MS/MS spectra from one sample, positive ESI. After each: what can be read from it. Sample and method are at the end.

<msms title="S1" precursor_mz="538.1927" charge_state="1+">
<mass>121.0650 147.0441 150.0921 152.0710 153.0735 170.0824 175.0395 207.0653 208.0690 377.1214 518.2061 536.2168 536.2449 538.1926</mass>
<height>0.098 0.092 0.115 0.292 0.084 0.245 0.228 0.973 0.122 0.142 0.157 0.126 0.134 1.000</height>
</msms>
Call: C25H32NO12+; most likely C25H31NO12 as [M+H]+. No structure assigned. (p = 0.94). Elutes at 2.1 min.
Chance of each structure for C25H31NO12 [M+H]+: COc1cc(C=CC(=O)OCC2OC(OCc3cnc(C)c(O)c3CO)C(O)C(O)C2O)cc(OC)c1O (in silico): 0.18; not listed: 0.82

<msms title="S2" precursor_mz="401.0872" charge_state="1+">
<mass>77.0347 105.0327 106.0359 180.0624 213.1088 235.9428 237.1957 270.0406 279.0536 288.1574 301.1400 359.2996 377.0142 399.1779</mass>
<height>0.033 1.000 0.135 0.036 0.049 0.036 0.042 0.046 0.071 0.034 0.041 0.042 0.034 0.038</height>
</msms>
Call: The ion is C20H17O9+. Another ion of the same compound would help confirm this. (p = 0.95). Elutes at 3.2 min.

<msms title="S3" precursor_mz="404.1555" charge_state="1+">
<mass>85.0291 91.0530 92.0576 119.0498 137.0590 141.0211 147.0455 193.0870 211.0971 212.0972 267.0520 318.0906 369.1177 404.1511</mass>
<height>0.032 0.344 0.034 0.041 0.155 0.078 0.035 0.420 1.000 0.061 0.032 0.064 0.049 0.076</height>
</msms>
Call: Peaks explained: 369.1177 C17H21O9+, 211.0971 C11H15O4+, 193.0870 C11H13O3+, 137.0590 C8H9O2+, 119.0498 C8H7O+. The ion is C17H26NO10+. Likely class: Organooxygen compounds. (p = 0.98). Elutes at 2.1 min.

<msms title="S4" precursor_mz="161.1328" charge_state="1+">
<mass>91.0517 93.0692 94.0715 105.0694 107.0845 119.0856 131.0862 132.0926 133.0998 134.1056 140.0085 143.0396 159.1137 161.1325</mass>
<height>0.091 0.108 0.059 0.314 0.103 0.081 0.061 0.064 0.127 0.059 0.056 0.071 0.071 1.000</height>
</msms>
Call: Assigned ions: 131.0862 C10H11+, 119.0856 C9H11+, 107.0845 C8H11+, 105.0694 C8H9+, 93.0692 C7H9+. The ion is C12H17+. (p = 0.93). Elutes at 4.5 min.

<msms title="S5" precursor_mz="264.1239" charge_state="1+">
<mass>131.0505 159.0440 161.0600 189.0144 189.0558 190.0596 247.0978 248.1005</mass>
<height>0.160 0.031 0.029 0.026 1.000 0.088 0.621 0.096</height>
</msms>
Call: Peaks explained: 247.0978 C14H15O4+, 189.0558 C11H9O3+, 131.0505 C9H7O+. C14H18NO4+; most likely C14H14O4 as [M+NH4]+. No structure assigned. Likely class: Coumarins and derivatives. (p = 0.99). Elutes at 3.8 min.
Chance of each structure for C14H14O4 [M+NH4]+: 7-methoxy-8-(3-oxobutyl)chromen-2-one, COc1ccc2ccc(=O)oc2c1CCC(C)=O: 0.46; not listed: 0.54

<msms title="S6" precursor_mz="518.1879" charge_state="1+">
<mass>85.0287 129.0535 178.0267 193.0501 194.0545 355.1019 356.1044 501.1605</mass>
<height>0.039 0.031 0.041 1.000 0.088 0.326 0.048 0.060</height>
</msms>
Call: Fragment formulas: 355.1019 C16H19O9+, 193.0501 C10H9O4+. C22H32NO13+; most likely C22H28O13 as [M+NH4]+. No structure assigned. Likely class: Coumarins and derivatives. (p = 1.00). Elutes at 1.7 min.
Chance of each structure for C22H28O13 [M+NH4]+: COc1cc2ccc(=O)oc2cc1OC1OC(COC2OC(C)C(O)C(O)C2O)C(O)C(O)C1O: 0.19; COc1cc2oc(=O)ccc2cc1OC1OC(COC2OC(C)C(O)C(O)C2O)C(O)C(O)C1O (in silico): 0.03; not listed: 0.78

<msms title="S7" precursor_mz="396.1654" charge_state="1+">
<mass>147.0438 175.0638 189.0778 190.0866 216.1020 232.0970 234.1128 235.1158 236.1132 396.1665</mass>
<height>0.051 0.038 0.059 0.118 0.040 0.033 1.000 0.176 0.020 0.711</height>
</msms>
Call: C19H26NO8+; most likely C19H25NO8 as [M+H]+. No structure assigned. (p = 0.90). Elutes at 1.3 min.
Chance of each structure for C19H25NO8 [M+H]+: CC(O)Cc1cc(=O)c2cc(OC3OC(CO)C(O)C(O)C3O)ccc2n1C (in silico): 0.12; not listed: 0.88

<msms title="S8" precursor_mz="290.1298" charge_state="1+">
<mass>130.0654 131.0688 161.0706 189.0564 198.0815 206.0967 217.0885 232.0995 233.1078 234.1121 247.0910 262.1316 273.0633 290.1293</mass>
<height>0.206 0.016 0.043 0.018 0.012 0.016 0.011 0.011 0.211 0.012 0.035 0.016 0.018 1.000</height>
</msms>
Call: C18H16N3O+; most likely C18H15N3O as [M+H]+. No structure assigned. (p = 0.90). Elutes at 3.8 min.

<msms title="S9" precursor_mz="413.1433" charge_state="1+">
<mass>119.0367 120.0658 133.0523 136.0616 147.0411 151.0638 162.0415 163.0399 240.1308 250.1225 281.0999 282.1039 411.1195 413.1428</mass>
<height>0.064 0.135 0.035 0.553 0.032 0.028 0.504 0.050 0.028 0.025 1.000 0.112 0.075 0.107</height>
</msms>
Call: C15H20N6O8, [M+H]+: N6-Threonylcarbamoyladenosine or an isomer (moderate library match). CC(O)C(NC(=O)Nc1ncnc2c1ncn2C1OC(CO)C(O)C1O)C(=O)O. Belongs to Nucleosides, nucleotides, and analogues > Purine nucleosides. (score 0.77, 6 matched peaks). Elutes at 1.5 min.

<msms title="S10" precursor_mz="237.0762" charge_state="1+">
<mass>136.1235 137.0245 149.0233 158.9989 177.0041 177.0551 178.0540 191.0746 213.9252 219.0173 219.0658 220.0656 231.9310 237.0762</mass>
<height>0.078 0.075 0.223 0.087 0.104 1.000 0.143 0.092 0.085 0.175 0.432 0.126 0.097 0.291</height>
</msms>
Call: The ion is C12H13O5+. (p = 0.94). Elutes at 2.0 min.

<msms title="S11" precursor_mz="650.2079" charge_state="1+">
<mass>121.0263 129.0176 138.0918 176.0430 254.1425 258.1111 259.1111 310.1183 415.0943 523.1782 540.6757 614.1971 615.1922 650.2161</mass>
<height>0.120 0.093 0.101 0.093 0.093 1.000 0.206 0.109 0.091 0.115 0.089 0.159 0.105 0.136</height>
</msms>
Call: The ion is C28H37NNaO15+. Another ion of the same compound would help confirm this. (p = 0.94). Elutes at 2.9 min.

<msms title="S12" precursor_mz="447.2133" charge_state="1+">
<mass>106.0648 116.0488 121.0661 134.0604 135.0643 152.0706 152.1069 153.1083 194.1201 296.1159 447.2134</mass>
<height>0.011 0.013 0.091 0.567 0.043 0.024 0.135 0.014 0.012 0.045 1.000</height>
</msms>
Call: C23H31N2O7+; most likely C23H30N2O7 as [M+H]+. No structure assigned. Likely class: Benzene and substituted derivatives. (p = 0.98). Elutes at 2.7 min.
Chance of each structure for C23H30N2O7 [M+H]+: CNCCc1ccc(OC2OC(COC(=O)c3ccccc3NC)C(O)C(O)C2O)cc1 (in silico): 0.18; not listed: 0.82

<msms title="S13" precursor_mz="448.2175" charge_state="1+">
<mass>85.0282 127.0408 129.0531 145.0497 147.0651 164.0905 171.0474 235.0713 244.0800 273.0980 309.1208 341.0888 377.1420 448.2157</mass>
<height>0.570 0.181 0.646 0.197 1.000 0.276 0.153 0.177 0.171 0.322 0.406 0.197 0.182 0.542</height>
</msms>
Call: C20H34NO10+; most likely C20H30O10 as [M+NH4]+. No structure assigned. Likely class: Organooxygen compounds. (p = 0.94). Elutes at 2.2 min.
Chance of each structure for C20H30O10 [M+NH4]+: CC1OC(OC2C(OCCc3ccccc3)OC(CO)C(O)C2O)C(O)C(O)C1O: 0.16; 2-Phenylethyl D-rutinoside, CC1OC(OCC2OC(OCCc3ccccc3)C(O)C(O)C2O)C(O)C(O)C1O: 0.12; CC1OC(OC2C(O)C(CO)OC(OCCc3ccccc3)C2O)C(O)C(O)C1O: 0.03; not listed: 0.69

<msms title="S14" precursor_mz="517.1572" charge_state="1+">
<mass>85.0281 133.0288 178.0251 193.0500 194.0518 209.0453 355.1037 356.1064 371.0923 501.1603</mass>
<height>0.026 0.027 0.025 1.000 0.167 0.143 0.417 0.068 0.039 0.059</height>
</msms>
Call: Fragments: 355.1037 C16H19O9+, 209.0453 C10H9O5+, 193.0500 C10H9O4+. The ion is C22H29O14+. (p = 1.00). Elutes at 1.7 min.

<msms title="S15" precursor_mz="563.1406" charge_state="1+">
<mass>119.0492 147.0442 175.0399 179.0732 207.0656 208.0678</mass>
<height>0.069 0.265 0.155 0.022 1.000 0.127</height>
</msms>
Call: Peaks explained: 207.0656 C11H11O4+, 147.0442 C9H7O2+. The ion is C26H27O14+. (p = 0.98). Elutes at 2.4 min.

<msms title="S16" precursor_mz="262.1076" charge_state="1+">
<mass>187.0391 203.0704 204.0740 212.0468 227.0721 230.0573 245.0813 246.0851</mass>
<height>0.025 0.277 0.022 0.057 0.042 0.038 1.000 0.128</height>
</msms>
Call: Assigned ions: 245.0813 C14H13O4+, 227.0721 C14H11O3+, 203.0704 C12H11O3+. The ion is C14H16NO4+. (p = 1.00). Elutes at 3.8 min.

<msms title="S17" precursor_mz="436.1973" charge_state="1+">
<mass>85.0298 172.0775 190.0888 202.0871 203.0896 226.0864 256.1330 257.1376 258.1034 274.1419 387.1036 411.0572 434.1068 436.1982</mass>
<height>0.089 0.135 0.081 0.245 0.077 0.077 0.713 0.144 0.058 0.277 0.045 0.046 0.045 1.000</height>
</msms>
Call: Peaks explained: 256.1330 C16H18NO2+, 202.0871 C12H12NO2+. C22H30NO8+; most likely C22H29NO8 as [M+H]+. No structure assigned. Likely class: Quinolines and derivatives. (p = 0.91). Elutes at 1.7 min.

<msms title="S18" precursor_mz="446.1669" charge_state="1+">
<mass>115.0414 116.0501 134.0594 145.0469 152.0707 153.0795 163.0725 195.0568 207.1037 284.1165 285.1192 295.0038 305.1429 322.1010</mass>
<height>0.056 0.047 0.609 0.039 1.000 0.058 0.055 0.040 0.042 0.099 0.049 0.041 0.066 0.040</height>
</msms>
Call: Assigned ions: 152.0707 C8H10NO2+, 134.0594 C8H8NO+, 116.0501 C8H6N+. C19H28NO11+; most likely C19H27NO11 as [M+H]+. No structure assigned. (p = 0.91). Elutes at 2.3 min.
Chance of each structure for C19H27NO11 [M+H]+: Lucuminamide, NC(=O)C(OC1OC(COC2OCC(O)C(O)C2O)C(O)C(O)C1O)c1ccccc1: 0.07; CNc1ccccc1C(=O)OC1OC(COC2OCC(O)C(O)C2O)C(O)C(O)C1O (in silico): 0.05; CNc1ccccc1C(=O)OC1OC(COC2OCC(O)(CO)C2O)C(O)C(O)C1O (in silico): 0.03; not listed: 0.85

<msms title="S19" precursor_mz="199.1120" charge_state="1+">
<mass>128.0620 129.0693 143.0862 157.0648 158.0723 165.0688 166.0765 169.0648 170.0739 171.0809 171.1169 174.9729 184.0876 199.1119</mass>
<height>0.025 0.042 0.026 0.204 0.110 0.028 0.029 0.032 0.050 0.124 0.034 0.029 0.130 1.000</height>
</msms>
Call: The ion is C14H15O+. (p = 1.00). Elutes at 4.6 min.

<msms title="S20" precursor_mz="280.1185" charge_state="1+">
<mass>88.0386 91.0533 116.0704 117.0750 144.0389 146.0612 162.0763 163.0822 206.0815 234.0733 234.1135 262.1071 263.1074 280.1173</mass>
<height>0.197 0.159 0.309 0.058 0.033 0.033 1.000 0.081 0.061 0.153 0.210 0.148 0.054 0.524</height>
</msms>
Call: Level 3: related to the [M+H]+ ion of N-Phenylacetylglutamic acid, O=C(O)CCC(NC(=O)Cc1ccccc1)C(=O)O, with +CH2 (+14.0157 Da). Formula C14H17NO5, [M+H]+. The link is tentative. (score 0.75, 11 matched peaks). Elutes at 2.9 min.

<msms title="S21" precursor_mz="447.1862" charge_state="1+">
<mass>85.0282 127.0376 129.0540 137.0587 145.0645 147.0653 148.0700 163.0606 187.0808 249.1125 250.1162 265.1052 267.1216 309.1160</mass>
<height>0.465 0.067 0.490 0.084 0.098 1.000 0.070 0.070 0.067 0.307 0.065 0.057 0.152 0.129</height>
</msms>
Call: C20H31O11+; most likely C20H30O11 as [M+H]+. No structure assigned. (p = 0.98). Elutes at 1.8 min.

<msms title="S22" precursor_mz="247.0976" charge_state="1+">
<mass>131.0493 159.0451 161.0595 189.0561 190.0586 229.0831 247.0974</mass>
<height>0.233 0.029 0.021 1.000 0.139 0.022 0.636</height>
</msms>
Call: The ion is C14H15O4+. Likely class: Coumarins and derivatives. (p = 1.00). Elutes at 3.7 min.

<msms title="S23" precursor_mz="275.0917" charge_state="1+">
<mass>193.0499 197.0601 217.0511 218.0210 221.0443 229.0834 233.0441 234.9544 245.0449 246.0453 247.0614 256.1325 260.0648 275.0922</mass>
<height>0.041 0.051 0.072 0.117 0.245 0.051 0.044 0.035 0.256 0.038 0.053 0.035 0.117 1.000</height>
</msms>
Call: Main product ions: 245.0449 C13H9O5+, 221.0443 C11H9O5+. The ion is C15H15O5+. (p = 0.92). Elutes at 4.3 min.
Chance of each structure for C15H14O5 [M+H]+: 6-hydroxy-5-methoxy-2,2-dimethylpyrano[3,2-g]chromen-8-one, COc1c2c(cc3oc(=O)cc(O)c13)OC(C)(C)C=C2: 0.14; not listed: 0.86

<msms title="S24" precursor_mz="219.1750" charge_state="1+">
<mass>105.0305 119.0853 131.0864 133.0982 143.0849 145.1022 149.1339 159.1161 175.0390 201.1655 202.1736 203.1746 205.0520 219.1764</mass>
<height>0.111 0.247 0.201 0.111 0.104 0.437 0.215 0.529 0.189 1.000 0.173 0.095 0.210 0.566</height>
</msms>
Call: Main product ions: 201.1655 C15H21+, 159.1161 C12H15+, 145.1022 C11H13+, 119.0853 C9H11+. The ion is C15H23O+. (p = 1.00). Elutes at 2.4 min.

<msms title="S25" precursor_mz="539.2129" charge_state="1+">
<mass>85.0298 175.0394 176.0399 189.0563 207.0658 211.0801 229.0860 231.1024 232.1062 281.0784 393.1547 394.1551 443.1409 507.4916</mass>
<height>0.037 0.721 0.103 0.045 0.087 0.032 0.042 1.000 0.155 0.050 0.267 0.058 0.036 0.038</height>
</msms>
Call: C26H35O12+; most likely C26H34O12 as [M+H]+. No structure assigned. Likely class: Coumarins and derivatives. (p = 0.93). Elutes at 2.9 min.
Chance of each structure for C26H34O12 [M+H]+: CC(C)=CCc1c(OC2OC(COC3OC(C)C(O)C(O)C3O)C(O)C(O)C2O)ccc2ccc(=O)oc12 (in silico): 0.18; not listed: 0.82

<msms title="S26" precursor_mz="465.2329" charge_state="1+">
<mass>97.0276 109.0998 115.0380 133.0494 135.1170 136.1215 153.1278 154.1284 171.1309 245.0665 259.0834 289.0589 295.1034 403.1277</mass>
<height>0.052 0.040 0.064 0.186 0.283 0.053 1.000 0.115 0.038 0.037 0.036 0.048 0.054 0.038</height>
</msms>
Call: The ion is C21H37O11+. (p = 1.00). Elutes at 2.0 min.

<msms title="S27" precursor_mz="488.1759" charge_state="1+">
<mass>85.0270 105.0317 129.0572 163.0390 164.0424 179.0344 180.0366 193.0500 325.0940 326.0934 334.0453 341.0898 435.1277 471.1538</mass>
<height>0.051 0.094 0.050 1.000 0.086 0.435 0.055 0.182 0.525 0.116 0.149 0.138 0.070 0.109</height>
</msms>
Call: Fragment formulas: 325.0940 C15H17O8+, 193.0500 C10H9O4+, 179.0344 C9H7O4+, 163.0390 C9H7O3+. C21H30NO12+; most likely C21H26O12 as [M+NH4]+. No structure assigned. Likely class: Coumarins and derivatives. (p = 0.96). Elutes at 1.6 min.
Chance of each structure for C21H26O12 [M+NH4]+: CC1OC(OCC2OC(Oc3ccc4ccc(=O)oc4c3)C(O)C(O)C2O)C(O)C(O)C1O: 0.52; not listed: 0.48

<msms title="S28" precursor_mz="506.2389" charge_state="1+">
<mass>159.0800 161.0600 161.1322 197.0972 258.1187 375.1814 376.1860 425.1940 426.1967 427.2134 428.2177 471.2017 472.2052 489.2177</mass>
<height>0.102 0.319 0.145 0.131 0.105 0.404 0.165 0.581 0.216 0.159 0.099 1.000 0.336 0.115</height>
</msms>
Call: C26H36NO9+; most likely C26H32O9 as [M+NH4]+. No structure assigned. (p = 0.94). Elutes at 2.6 min.
Chance of each structure for C26H32O9 [M+NH4]+: Limonoate A-ring-lactone, CC1(C)OC2CC(=O)OCC23C1CC(=O)C1(C)C3CCC(C)(C(O)c2ccoc2)C12OC2C(=O)O: 0.07; CC1(C)OC(=O)CC(O)C2(C)C1CC(=O)C1(C)C2C(O)CC2(C)C(c3ccoc3)OC(=O)C3OC321: 0.04; not listed: 0.89

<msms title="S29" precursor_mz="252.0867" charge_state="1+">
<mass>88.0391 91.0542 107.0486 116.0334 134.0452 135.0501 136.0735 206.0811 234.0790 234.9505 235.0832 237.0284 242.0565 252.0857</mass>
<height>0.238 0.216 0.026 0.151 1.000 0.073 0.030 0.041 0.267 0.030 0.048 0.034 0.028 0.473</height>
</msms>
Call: Tentative: Phenylacetylaspartic acid (C12H13NO5, [M+H]+), O=C(O)CC(NC(=O)Cc1ccccc1)C(=O)O, or a close isomer. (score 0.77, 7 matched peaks). Elutes at 1.8 min.

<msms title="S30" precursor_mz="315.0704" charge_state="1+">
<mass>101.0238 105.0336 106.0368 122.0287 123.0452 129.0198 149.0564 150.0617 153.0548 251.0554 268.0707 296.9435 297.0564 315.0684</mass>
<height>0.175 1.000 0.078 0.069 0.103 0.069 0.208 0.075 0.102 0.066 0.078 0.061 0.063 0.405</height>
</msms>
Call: The ion is C13H15O9+. Another ion of the same compound would help confirm this. (p = 0.95). Elutes at 1.1 min.

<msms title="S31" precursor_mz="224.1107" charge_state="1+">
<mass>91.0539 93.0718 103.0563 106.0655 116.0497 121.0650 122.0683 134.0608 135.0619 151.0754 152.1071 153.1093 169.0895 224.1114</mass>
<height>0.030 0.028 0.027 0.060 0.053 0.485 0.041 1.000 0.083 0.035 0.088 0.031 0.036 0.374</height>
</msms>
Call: The ion is C12H18NOS+. (p = 0.99). Elutes at 2.7 min.
Chance of each structure for C12H17NOS [M+H]+: S-butyl 2-(methylamino)benzenecarbothioate, CCCCSC(=O)c1ccccc1NC: 0.12; not listed: 0.88

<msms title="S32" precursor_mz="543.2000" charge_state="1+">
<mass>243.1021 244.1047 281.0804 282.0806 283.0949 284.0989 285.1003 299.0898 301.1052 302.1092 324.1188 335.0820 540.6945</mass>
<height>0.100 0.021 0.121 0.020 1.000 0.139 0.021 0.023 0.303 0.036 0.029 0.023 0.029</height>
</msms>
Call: The ion is C30H32NaO8+. (p = 0.94). Elutes at 3.9 min.

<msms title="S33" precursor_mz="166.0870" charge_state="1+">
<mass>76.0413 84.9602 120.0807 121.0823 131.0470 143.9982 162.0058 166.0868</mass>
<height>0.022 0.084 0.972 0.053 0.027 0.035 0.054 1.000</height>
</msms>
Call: [M+H]+ of Phenylalanine (C9H11NO2); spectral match. c1cccc(CC(N)C(=O)O)c1 No standard was run, so an isomer is possible. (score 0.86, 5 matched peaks). Elutes at 0.7 min.

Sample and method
Sample origin: Citrus sinensis
Instrument: maXis 4G
Preparation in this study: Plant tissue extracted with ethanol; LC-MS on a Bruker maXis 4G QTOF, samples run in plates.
Genotype: rootstock: Sour Orange
Hlb disease rating: 2.5
Material: Roots
Strain: Parson Brown
Health: Survivor
Data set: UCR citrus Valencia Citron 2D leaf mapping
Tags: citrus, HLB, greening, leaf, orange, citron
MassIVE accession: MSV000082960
